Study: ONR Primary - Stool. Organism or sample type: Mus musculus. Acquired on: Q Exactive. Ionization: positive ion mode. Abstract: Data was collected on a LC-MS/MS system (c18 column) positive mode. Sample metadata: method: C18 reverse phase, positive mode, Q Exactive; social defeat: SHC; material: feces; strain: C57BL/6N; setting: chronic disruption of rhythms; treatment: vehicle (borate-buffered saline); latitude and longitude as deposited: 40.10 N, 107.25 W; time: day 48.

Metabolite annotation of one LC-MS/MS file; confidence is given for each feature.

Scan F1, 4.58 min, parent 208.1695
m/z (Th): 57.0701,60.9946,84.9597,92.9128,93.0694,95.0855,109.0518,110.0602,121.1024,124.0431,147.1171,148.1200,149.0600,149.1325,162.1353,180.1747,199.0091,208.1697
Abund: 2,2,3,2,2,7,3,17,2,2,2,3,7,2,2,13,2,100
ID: The ion is C13H22NO+.
Structure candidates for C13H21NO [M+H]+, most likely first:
5-octyl-1H-pyrrole-2-carbaldehyde, CCCCCCCCc1ccc(C=O)[nH]1, p=48%
5-octyl-1H-pyrrole-3-carbaldehyde, CCCCCCCCc1cc(C=O)c[nH]1, p=8%
not listed, p=44%
Peaks:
208.1697 C13H22NO+ precursor
180.1747 C12H22N+ (CO lost)
149.1325 C11H17+ (C2H5NO lost)
147.1171 C11H15+ (C2H7NO lost)
110.0602 C6H8NO+ (C7H14 lost)
109.0518 C6H7NO+•
95.0855 C7H11+
93.0694 C7H9+
57.0701 C4H9+

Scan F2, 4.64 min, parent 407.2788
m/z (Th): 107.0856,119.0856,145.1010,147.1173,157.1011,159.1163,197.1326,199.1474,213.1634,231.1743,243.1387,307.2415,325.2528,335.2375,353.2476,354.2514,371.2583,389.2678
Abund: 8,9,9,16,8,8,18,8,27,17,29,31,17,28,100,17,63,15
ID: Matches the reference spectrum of 3-alpha-7-beta-12-keto. Formula C24H38O5, ion [M+H]+, structure CC(CCC(=O)O)C1CCC2C3C(O)CC4CC(O)CCC4(C)C3CC(=O)C12C. Stereochemistry is not determined. (Lipids and lipid-like molecules / Steroids and steroid derivatives).
Peaks:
389.2678 C24H37O4+ (H2O lost)
371.2583 C24H35O3+ (2 H2O lost)
353.2476 C24H33O2+ (3 H2O lost)
335.2375 C24H31O+ (H8O4 lost)
325.2528 C23H33O+ (CH6O4 lost)
307.2415 C23H31+
231.1743 C16H23O+
213.1634 C16H21+
199.1474 C15H19+
197.1326 C15H17+
159.1163 C12H15+
157.1011 C12H13+
147.1173 C11H15+
145.1010 C11H13+
119.0856 C9H11+
107.0856 C8H11+

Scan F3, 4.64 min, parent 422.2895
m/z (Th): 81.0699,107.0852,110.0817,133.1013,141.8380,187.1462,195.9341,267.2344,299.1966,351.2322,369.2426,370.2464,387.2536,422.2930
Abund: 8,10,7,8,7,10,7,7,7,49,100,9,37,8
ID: The ion is C24H40NO5+. Likely class: Steroids and steroid derivatives.
Structure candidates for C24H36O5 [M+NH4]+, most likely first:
6,7-diketolithocholic acid, CC(CCC(=O)O)C1CCC2C3C(=O)C(=O)C4CC(O)CCC4(C)C3CCC12C, p=13%
3a-7,12-diketo-cholanic-acid, CC(CCC(=O)O)C1CCC2C3C(=O)CC4CC(O)CCC4(C)C3CC(=O)C12C, p=11%
not listed, p=76%
Peaks:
422.2930 C24H40NO5+ precursor
387.2536 C24H35O4+ (H2O + NH3 lost)
369.2426 C24H33O3+ (2 H2O + NH3 lost)
351.2322 C24H31O2+ (H9NO3 lost)
133.1013 C10H13+
107.0852 C8H11+
81.0699 C6H9+

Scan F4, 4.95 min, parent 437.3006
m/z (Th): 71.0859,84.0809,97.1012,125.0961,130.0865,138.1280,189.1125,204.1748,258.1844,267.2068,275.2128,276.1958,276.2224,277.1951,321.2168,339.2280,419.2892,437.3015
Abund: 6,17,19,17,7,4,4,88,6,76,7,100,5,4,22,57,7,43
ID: The ion is C24H41N2O5+.
Peaks:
437.3015 C24H41N2O5+ precursor
419.2892 C24H39N2O4+ (H2O lost)
339.2280 C18H31N2O4+ (C6H10O lost)
321.2168 C18H29N2O3+
277.1951 C21H25+
276.1958 C17H26NO2+
275.2128 C17H27N2O+
267.2068 C15H27N2O2+
258.1844 C17H24NO+
204.1748 C14H22N+
138.1280 C9H16N+
130.0865 C6H12NO2+
125.0961 C8H13O+
97.1012 C7H13+
84.0809 C5H10N+
71.0859 C5H11+

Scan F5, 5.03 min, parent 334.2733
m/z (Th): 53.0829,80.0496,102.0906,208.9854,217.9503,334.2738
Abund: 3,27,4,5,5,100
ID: The ion is C21H36NO2+.
Peaks:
334.2738 C21H36NO2+ precursor
102.0906 C5H12NO+
80.0496 C5H6N+

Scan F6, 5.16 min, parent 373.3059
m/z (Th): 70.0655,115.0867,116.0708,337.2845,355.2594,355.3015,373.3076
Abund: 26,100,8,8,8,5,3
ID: Likely formula C20H40N2O4 ([M+H]+, ion C20H41N2O4+). Likely class: Carboxylic acids and derivatives.
Peaks:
373.3076 C20H41N2O4+ precursor
337.2845 C20H37N2O2+ (2 H2O lost)
116.0708 C5H10NO2+
115.0867 C5H11N2O+
70.0655 C4H8N+

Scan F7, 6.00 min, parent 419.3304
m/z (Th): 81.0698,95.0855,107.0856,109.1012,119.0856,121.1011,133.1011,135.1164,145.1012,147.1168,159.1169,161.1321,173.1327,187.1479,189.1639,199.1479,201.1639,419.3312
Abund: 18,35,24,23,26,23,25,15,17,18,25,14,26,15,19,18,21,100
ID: Ion formula probably C30H43O+.
Peaks:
419.3312 C30H43O+ precursor
201.1639 C15H21+
199.1479 C15H19+
189.1639 C14H21+
187.1479 C14H19+
173.1327 C13H17+
161.1321 C12H17+
159.1169 C12H15+
147.1168 C11H15+
145.1012 C11H13+
135.1164 C10H15+
133.1011 C10H13+
121.1011 C9H13+
119.0856 C9H11+
109.1012 C8H13+
107.0856 C8H11+
95.0855 C7H11+
81.0698 C6H9+

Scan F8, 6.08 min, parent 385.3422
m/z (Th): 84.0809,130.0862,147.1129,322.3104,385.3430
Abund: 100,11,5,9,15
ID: Likely formula C22H44N2O3 ([M+H]+, ion C22H45N2O3+). Likely class: Carboxylic acids and derivatives.
Structure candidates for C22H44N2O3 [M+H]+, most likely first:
2-amino-6-(hexadecanoylamino)hexanoic acid, CCCCCCCCCCCCCCCC(=O)NCCCCC(N)C(=O)O, p=18%
Lys-C16:0, CCCCCCCCCCCCCCCC(=O)NC(CCCCN)C(=O)O, p=12%
not listed, p=70%
Peaks:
385.3430 C22H45N2O3+ precursor
322.3104 C21H40NO+ (CH5NO2 lost)
147.1129 C6H15N2O2+
130.0862 C6H12NO2+
84.0809 C5H10N+

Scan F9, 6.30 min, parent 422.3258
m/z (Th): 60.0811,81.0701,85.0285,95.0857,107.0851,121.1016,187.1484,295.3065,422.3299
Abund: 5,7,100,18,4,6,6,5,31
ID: The ion is C25H44NO4+. Likely class: Fatty Acyls.
Peaks:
422.3299 C25H44NO4+ precursor
187.1484 C14H19+
121.1016 C9H13+
107.0851 C8H11+
95.0857 C7H11+
85.0285 C4H5O2+
81.0701 C6H9+
60.0811 C3H10N+

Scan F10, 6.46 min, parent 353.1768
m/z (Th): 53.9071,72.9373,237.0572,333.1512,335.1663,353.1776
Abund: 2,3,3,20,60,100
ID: Ion formula probably C20H22FN4O+.
Peaks:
353.1776 C20H22FN4O+ precursor
335.1663 C20H20FN4+ (H2O lost)
237.0572 C13H6FN4+

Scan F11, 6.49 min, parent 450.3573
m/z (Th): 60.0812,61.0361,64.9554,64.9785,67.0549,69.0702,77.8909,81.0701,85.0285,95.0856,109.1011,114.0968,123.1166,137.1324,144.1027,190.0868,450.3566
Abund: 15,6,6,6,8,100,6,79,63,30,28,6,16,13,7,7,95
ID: The ion is C27H48NO4+.
Peaks:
450.3566 C27H48NO4+ precursor
190.0868 C11H12NO2+
144.1027 C7H14NO2+
137.1324 C10H17+
123.1166 C9H15+
109.1011 C8H13+
95.0856 C7H11+
85.0285 C4H5O2+
81.0701 C6H9+
69.0702 C5H9+
67.0549 C5H7+
60.0812 C3H10N+

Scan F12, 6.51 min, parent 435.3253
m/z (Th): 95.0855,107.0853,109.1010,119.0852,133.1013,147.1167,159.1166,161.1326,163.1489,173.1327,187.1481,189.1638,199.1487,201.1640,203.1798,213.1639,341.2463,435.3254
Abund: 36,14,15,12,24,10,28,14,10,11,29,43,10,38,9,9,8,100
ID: The ion is C30H43O2+.
Peaks:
435.3254 C30H43O2+ precursor
341.2463 C23H33O2+ (C7H10 lost)
213.1639 C16H21+
203.1798 C15H23+
201.1640 C15H21+
199.1487 C15H19+
189.1638 C14H21+
187.1481 C14H19+
173.1327 C13H17+
163.1489 C12H19+
161.1326 C12H17+
159.1166 C12H15+
147.1167 C11H15+
133.1013 C10H13+
119.0852 C9H11+
109.1010 C8H13+
107.0853 C8H11+
95.0855 C7H11+

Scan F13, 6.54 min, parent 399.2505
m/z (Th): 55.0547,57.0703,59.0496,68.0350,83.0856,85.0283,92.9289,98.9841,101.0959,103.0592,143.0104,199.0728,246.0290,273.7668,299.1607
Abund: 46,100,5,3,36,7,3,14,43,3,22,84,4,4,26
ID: The ion is C18H40O7P+. Likely class: Organic phosphoric acids and derivatives.
Peaks:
299.1607 C12H28O6P+
199.0728 C6H16O5P+
143.0104 C2H8O5P+
101.0959 C6H13O+
98.9841 H4O4P+
85.0283 C4H5O2+
83.0856 C6H11+
59.0496 C3H7O+
57.0703 C4H9+
55.0547 C4H7+

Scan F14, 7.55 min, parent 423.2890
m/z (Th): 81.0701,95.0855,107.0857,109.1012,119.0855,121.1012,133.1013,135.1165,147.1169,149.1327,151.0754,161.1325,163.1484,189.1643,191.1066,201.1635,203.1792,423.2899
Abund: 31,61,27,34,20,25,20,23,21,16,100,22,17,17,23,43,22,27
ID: The ion is C28H39O3+.
Peaks:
423.2899 C28H39O3+ precursor
203.1792 C15H23+
201.1635 C15H21+
191.1066 C12H15O2+
189.1643 C14H21+
163.1484 C12H19+
161.1325 C12H17+
151.0754 C9H11O2+
149.1327 C11H17+
147.1169 C11H15+
135.1165 C10H15+
133.1013 C10H13+
121.1012 C9H13+
119.0855 C9H11+
109.1012 C8H13+
107.0857 C8H11+
95.0855 C7H11+
81.0701 C6H9+

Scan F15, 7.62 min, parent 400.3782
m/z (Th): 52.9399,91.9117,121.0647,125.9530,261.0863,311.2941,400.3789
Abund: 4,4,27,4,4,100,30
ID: The ion is C24H50NO3+.
Peaks:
400.3789 C24H50NO3+ precursor
311.2941 C20H39O2+ (C4H11NO lost)
121.0647 C8H9O+

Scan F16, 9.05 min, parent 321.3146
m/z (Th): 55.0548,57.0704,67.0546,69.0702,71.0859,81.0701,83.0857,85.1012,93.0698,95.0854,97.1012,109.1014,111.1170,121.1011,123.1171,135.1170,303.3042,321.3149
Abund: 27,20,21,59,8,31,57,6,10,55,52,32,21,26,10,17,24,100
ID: The ion is C22H41O+. Likely class: Fatty Acyls.
Peaks:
321.3149 C22H41O+ precursor
303.3042 C22H39+ (H2O lost)
135.1170 C10H15+
123.1171 C9H15+
121.1011 C9H13+
111.1170 C8H15+
109.1014 C8H13+
97.1012 C7H13+
95.0854 C7H11+
93.0698 C7H9+
85.1012 C6H13+
83.0857 C6H11+
81.0701 C6H9+
71.0859 C5H11+
69.0702 C5H9+
67.0546 C5H7+
57.0704 C4H9+
55.0548 C4H7+
